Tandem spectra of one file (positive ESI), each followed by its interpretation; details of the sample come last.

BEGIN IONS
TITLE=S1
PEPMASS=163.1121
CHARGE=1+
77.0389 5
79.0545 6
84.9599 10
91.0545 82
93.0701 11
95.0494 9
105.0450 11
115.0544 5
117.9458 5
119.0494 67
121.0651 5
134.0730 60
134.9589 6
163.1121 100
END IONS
Assigned ions: 119.0494 C8H7O+, 93.0701 C7H9+, 91.0545 C7H7+. Ion formula C11H15O+; adduct and structure open. (p = 1.00). Eluted at 30.4 min.
Candidates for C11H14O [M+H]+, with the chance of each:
1-(4-propylphenyl)ethanone, CCCc1ccc(C(C)=O)cc1 (0.47)
other (0.53)

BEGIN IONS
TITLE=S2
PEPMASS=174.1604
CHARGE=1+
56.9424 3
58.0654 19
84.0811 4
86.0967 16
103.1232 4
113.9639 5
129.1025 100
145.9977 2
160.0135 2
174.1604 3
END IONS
Ion formula C8H20N3O+; adduct and structure open. (p = 0.98). Eluted at 30.4 min.
Candidates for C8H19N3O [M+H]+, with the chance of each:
1-[3-(dimethylamino)propyl]-3-ethylurea, CCNC(=O)NCCCN(C)C (0.30)
3-[3-(dimethylamino)propyl]-1,1-dimethylurea, CN(C)CCCNC(=O)N(C)C (0.03)
other (0.67)

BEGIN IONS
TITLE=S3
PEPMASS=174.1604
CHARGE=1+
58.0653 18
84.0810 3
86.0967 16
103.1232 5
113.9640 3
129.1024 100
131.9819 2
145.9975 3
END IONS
Ion formula C8H20N3O+; adduct and structure open. (p = 0.98). Eluted at 30.5 min.
Candidates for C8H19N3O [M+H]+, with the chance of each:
1-[3-(dimethylamino)propyl]-3-ethylurea, CCNC(=O)NCCCN(C)C (0.30)
3-[3-(dimethylamino)propyl]-1,1-dimethylurea, CN(C)CCCNC(=O)N(C)C (0.03)
other (0.67)

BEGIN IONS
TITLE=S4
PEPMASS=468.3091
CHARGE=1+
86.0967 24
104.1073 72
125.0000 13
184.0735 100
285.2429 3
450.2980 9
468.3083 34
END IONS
Fragment formulas: 184.0735 C5H15NO4P+, 104.1073 C5H14NO+, 86.0967 C5H12N+. LPC 14:0, C22H46NO7P, [M+H]+; lysophosphatidylcholine by its class-specific fragments. Eluted at 30.5 min.

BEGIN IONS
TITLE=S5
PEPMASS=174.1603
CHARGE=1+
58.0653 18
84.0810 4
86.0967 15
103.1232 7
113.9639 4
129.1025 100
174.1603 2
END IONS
Fragment formulas: 129.1025 C6H13N2O+, 86.0967 C5H12N+, 58.0653 C3H8N+. Ion formula C8H20N3O+; adduct and structure open. (p = 0.98). Eluted at 30.5 min.
Candidates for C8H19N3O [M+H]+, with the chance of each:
1-[3-(dimethylamino)propyl]-3-ethylurea, CCNC(=O)NCCCN(C)C (0.30)
3-[3-(dimethylamino)propyl]-1,1-dimethylurea, CN(C)CCCNC(=O)N(C)C (0.03)
other (0.67)

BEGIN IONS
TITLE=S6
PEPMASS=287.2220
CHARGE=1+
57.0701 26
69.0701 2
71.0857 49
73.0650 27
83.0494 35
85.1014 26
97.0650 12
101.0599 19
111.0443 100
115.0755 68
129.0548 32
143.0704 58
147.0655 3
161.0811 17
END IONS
Main product ions: 143.0704 C7H11O3+, 129.0548 C6H9O3+, 115.0755 C6H11O2+, 111.0443 C6H7O2+, 83.0494 C5H7O+, 71.0857 C5H11+. Likely formula C16H30O4 ([M+H]+, ion C16H31O4+). Class: Fatty Acyls. (p = 1.00). Eluted at 30.5 min.
Candidates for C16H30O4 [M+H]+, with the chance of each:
1-O-methyl 6-O-nonyl hexanedioate, CCCCCCCCCOC(=O)CCCCC(=O)OC (0.33)
7-nonoxy-7-oxoheptanoic acid, CCCCCCCCCOC(=O)CCCCCC(=O)O (0.18)
other (0.49)

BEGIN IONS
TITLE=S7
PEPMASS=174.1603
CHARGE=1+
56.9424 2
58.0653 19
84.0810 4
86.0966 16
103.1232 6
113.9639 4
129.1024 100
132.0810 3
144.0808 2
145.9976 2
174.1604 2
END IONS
Main product ions: 129.1024 C6H13N2O+, 58.0653 C3H8N+. Ion formula C8H20N3O+; adduct and structure open. (p = 0.98). Eluted at 30.6 min.
Candidates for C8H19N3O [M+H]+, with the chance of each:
1-[3-(dimethylamino)propyl]-3-ethylurea, CCNC(=O)NCCCN(C)C (0.30)
3-[3-(dimethylamino)propyl]-1,1-dimethylurea, CN(C)CCCNC(=O)N(C)C (0.03)
other (0.67)

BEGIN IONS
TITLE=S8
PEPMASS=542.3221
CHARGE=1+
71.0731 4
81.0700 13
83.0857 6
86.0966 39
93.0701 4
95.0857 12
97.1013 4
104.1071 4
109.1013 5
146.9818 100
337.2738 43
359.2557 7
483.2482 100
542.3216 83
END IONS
Fragment formulas: 483.2482 C23H41NaO7P+, 146.9818 C2H5NaO4P+. Likely formula C26H50NO7P ([M+Na]+, ion C26H50NNaO7P+). Class: Glycerophospholipids. (p = 0.98). Eluted at 30.6 min.

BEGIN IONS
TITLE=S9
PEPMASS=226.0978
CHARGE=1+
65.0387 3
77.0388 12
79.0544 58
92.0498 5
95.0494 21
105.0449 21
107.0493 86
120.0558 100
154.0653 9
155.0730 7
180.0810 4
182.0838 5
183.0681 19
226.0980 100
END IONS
Main product ions: 120.0558 C6H6N3+, 107.0493 C7H7O+, 79.0544 C6H7+. Level 2: Drometrizole | C13H11N3O | [M+H]+ | Cc1ccc(O)c(-n2nc3ccccc3n2)c1 A positional isomer or stereoisomer could give the same spectrum. Eluted at 30.6 min.

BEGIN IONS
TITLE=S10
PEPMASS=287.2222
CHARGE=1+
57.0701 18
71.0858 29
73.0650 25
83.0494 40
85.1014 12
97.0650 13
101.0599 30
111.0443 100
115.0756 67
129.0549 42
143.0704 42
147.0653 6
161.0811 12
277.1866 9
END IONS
Main product ions: 143.0704 C7H11O3+, 129.0549 C6H9O3+, 115.0756 C6H11O2+, 111.0443 C6H7O2+. Likely formula C16H30O4 ([M+H]+, ion C16H31O4+). Class: Fatty Acyls. (p = 1.00). Eluted at 30.6 min.
Candidates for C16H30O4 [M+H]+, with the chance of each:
1-O-methyl 6-O-nonyl hexanedioate, CCCCCCCCCOC(=O)CCCCC(=O)OC (0.33)
7-nonoxy-7-oxoheptanoic acid, CCCCCCCCCOC(=O)CCCCCC(=O)O (0.18)
other (0.49)

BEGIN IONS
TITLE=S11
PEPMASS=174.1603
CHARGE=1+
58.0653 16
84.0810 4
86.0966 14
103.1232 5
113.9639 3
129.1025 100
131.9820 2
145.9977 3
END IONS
Fragment formulas: 129.1025 C6H13N2O+, 103.1232 C5H15N2+, 86.0966 C5H12N+, 58.0653 C3H8N+. Ion formula C8H20N3O+; adduct and structure open. (p = 0.98). Eluted at 30.7 min.
Candidates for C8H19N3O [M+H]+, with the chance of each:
1-[3-(dimethylamino)propyl]-3-ethylurea, CCNC(=O)NCCCN(C)C (0.30)
3-[3-(dimethylamino)propyl]-1,1-dimethylurea, CN(C)CCCNC(=O)N(C)C (0.03)
other (0.67)

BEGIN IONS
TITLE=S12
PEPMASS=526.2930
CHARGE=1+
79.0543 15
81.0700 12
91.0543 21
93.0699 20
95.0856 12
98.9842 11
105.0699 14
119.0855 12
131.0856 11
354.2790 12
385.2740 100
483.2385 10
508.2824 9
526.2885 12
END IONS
Fragment formulas: 385.2740 C25H37O3+, 93.0699 C7H9+, 91.0543 C7H7+, 79.0543 C6H7+. Level 3: LPE 22:6 | C27H44NO7P | [M+H]+. Double-bond position and branching are not determined. Eluted at 30.7 min.

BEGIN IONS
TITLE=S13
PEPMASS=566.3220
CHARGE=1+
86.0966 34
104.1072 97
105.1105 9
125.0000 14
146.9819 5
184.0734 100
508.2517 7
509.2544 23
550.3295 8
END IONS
Assigned ions: 146.9819 C2H5NaO4P+, 104.1072 C5H14NO+, 86.0966 C5H12N+. Ion formula C28H50NNaO7P+; adduct and structure open. Class: Glycerophospholipids. (p = 0.98). Eluted at 30.7 min.

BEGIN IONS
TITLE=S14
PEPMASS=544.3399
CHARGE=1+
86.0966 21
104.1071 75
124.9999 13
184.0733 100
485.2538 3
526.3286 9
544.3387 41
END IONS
Assigned ions: 184.0733 C5H15NO4P+, 124.9999 C2H6O4P+, 104.1071 C5H14NO+, 86.0966 C5H12N+. [M+H]+ of LPC 20:4, C28H50NO7P (rule-based lipid annotation). Eluted at 30.7 min.

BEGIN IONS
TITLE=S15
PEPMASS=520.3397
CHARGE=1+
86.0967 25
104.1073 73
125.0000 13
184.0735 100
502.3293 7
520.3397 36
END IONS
Assigned ions: 502.3293 C26H49NO6P+, 184.0735 C5H15NO4P+, 125.0000 C2H6O4P+, 104.1073 C5H14NO+, 86.0967 C5H12N+. Lipid: LPC 18:2 (C26H50NO7P, [M+H]+). The chain is known only by its carbons and double bonds. Eluted at 30.7 min.

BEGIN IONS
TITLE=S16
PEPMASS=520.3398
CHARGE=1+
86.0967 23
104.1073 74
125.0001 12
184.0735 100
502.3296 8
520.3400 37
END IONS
Peaks explained: 184.0735 C5H15NO4P+, 125.0001 C2H6O4P+, 104.1073 C5H14NO+, 86.0967 C5H12N+. Fragments are those of a lysophosphatidylcholine. Mass fits LPC 18:2, C26H50NO7P, as [M+H]+. Double-bond position and branching are not determined. Eluted at 30.8 min.

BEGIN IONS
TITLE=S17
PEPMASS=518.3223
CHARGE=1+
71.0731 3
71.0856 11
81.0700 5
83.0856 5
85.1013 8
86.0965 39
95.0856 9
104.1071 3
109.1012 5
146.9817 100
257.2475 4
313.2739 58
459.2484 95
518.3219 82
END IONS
Peaks explained: 459.2484 C21H41NaO7P+, 313.2739 C19H37O3+, 146.9817 C2H5NaO4P+, 95.0856 C7H11+, 86.0965 C5H12N+, 71.0856 C5H11+. Ion formula C24H50NNaO7P+; adduct and structure open. Class: Glycerophospholipids. (p = 1.00). Eluted at 30.8 min.

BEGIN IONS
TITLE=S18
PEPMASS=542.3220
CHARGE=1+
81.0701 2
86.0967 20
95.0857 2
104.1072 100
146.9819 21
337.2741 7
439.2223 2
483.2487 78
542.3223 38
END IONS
Main product ions: 483.2487 C23H41NaO7P+, 104.1072 C5H14NO+. Likely formula C26H50NO7P ([M+Na]+, ion C26H50NNaO7P+). Class: Glycerophospholipids. (p = 0.99). Eluted at 30.8 min.

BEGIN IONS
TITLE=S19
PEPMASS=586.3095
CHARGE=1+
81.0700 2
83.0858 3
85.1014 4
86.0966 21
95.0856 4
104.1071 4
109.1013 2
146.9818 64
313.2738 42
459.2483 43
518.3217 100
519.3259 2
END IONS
No confident match or formula. Eluted at 30.9 min.

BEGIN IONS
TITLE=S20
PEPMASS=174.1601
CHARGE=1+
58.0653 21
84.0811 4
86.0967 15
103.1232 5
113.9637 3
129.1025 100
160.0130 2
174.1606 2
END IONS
Fragment formulas: 129.1025 C6H13N2O+, 58.0653 C3H8N+. Ion formula C8H20N3O+; adduct and structure open. (p = 0.98). Eluted at 30.9 min.
Candidates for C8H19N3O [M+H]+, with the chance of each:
1-[3-(dimethylamino)propyl]-3-ethylurea, CCNC(=O)NCCCN(C)C (0.30)
3-[3-(dimethylamino)propyl]-1,1-dimethylurea, CN(C)CCCNC(=O)N(C)C (0.03)
other (0.67)

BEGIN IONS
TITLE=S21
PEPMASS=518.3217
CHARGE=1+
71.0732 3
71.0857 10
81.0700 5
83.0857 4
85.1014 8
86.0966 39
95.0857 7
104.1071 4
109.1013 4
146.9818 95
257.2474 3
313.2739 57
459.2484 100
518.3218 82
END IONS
Fragment formulas: 459.2484 C21H41NaO7P+, 146.9818 C2H5NaO4P+. Ion formula C24H50NNaO7P+; adduct and structure open. Class: Glycerophospholipids. (p = 1.00). Eluted at 30.9 min.

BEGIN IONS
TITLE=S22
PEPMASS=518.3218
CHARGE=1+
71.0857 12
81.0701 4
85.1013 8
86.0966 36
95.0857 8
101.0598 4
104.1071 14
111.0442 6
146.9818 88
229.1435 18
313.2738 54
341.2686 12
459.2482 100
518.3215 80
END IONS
Neutral losses: C3H9N (trimethylamine) to 459.2482. [M+Na]+ of C24H50NO7P. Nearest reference: LPC 16:0; the fit is partial. Branching and the place of the chain on the backbone are not determined. (lysophosphatidylcholine) Co-elutes with S19, which gives this ion as a fragment: possibly formed in the source. Eluted at 30.9 min.

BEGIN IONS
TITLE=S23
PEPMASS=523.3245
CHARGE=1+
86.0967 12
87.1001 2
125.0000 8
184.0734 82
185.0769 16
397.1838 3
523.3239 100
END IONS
Unknown. Eluted at 30.9 min.

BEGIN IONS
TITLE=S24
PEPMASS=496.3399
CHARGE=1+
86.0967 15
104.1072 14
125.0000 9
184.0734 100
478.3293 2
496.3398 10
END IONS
Fragments: 184.0734 C5H15NO4P+, 125.0000 C2H6O4P+, 104.1072 C5H14NO+, 86.0967 C5H12N+. [M+H]+ of LPC 16:0, C24H50NO7P (rule-based lipid annotation). The spectrum gives chain length, not branching or attachment site. Eluted at 30.9 min.

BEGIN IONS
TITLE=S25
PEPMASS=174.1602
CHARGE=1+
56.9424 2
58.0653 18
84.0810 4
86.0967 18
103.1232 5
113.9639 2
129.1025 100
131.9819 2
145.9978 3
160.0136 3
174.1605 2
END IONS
Assigned ions: 129.1025 C6H13N2O+, 86.0967 C5H12N+, 58.0653 C3H8N+. Ion formula C8H20N3O+; adduct and structure open. (p = 0.98). Eluted at 30.9 min.
Candidates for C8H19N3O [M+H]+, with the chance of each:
1-[3-(dimethylamino)propyl]-3-ethylurea, CCNC(=O)NCCCN(C)C (0.30)
3-[3-(dimethylamino)propyl]-1,1-dimethylurea, CN(C)CCCNC(=O)N(C)C (0.03)
other (0.67)

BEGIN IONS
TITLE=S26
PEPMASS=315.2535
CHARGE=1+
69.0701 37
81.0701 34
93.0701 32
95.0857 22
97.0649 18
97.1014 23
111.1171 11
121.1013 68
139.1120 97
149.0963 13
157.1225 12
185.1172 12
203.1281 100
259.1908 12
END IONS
Fragments: 203.1281 C10H19O4+, 139.1120 C9H15O+, 121.1013 C9H13+, 93.0701 C7H9+, 81.0701 C6H9+, 69.0701 C5H9+. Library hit: Dibutyl sebacate; C18H34O4; [M+H]+; CCCCOC(=O)CCCCCCCCC(=O)OCCCC. (Lipids and lipid-like molecules / Fatty Acyls). Eluted at 31.0 min.

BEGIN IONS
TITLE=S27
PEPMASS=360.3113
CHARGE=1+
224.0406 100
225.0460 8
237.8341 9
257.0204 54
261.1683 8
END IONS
No confident match or formula. Eluted at 31.0 min.

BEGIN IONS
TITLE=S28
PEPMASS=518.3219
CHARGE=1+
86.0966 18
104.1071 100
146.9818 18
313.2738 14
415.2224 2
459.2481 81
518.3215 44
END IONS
Neutral losses: C3H9N (trimethylamine) to 459.2481. Marker ions: 104.1071 choline. C24H50NO7P, seen as [M+Na]+: LPC 16:0. Belongs to lysophosphatidylcholine. Eluted at 31.0 min.

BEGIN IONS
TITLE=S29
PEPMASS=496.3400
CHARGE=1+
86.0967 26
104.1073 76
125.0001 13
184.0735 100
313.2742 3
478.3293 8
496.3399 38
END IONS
Assigned ions: 184.0735 C5H15NO4P+, 125.0001 C2H6O4P+, 104.1073 C5H14NO+, 86.0967 C5H12N+. Lipid: LPC 16:0 (C24H50NO7P, [M+H]+). Branching and the place of the chain on the backbone are not determined. Eluted at 31.1 min.

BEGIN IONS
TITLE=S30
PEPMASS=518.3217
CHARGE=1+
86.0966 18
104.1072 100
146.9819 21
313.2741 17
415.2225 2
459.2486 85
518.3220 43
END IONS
Main product ions: 459.2486 C21H41NaO7P+, 104.1072 C5H14NO+. Lipid LPC 16:0 (C24H50NO7P, [M+Na]+), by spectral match. Branching and the place of the chain on the backbone are not determined. Class: lysophosphatidylcholine. Eluted at 31.1 min.

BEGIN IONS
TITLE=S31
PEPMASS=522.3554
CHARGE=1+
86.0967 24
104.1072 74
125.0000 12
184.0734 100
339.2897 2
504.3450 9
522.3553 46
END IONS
Fragment formulas: 184.0734 C5H15NO4P+, 104.1072 C5H14NO+, 86.0967 C5H12N+. LPC 18:1, C26H52NO7P, [M+H]+; lysophosphatidylcholine by its class-specific fragments. Eluted at 31.1 min.

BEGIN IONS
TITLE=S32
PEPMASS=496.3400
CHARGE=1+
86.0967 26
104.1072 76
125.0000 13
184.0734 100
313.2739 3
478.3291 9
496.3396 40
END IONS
Fragment formulas: 184.0734 C5H15NO4P+, 125.0000 C2H6O4P+, 104.1072 C5H14NO+, 86.0967 C5H12N+. Fragments are those of a lysophosphatidylcholine. Mass fits LPC 16:0, C24H50NO7P, as [M+H]+. Eluted at 31.1 min.

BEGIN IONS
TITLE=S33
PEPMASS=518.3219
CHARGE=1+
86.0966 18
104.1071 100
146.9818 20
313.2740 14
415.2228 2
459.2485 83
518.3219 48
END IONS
Main product ions: 459.2485 C21H41NaO7P+, 415.2228 C19H37NaO6P+, 313.2740 C19H37O3+, 146.9818 C2H5NaO4P+, 104.1071 C5H14NO+, 86.0966 C5H12N+. [M+Na]+ of LPC 16:0, C24H50NO7P; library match, given at the level the spectrum supports. Branching and the place of the chain on the backbone are not determined. Compound class: lysophosphatidylcholine. Eluted at 31.1 min.

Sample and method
Sample origin: Mus musculus
MS platform: Orbitrap ID-X
Preparation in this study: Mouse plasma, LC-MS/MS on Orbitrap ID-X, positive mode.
Material: plasma
Method: positive mode, Orbitrap ID-X
Time: 3 h
Treatment: Bothrops atrox venom
Project: Snake Metabolomics bothrops Daboia
Accession: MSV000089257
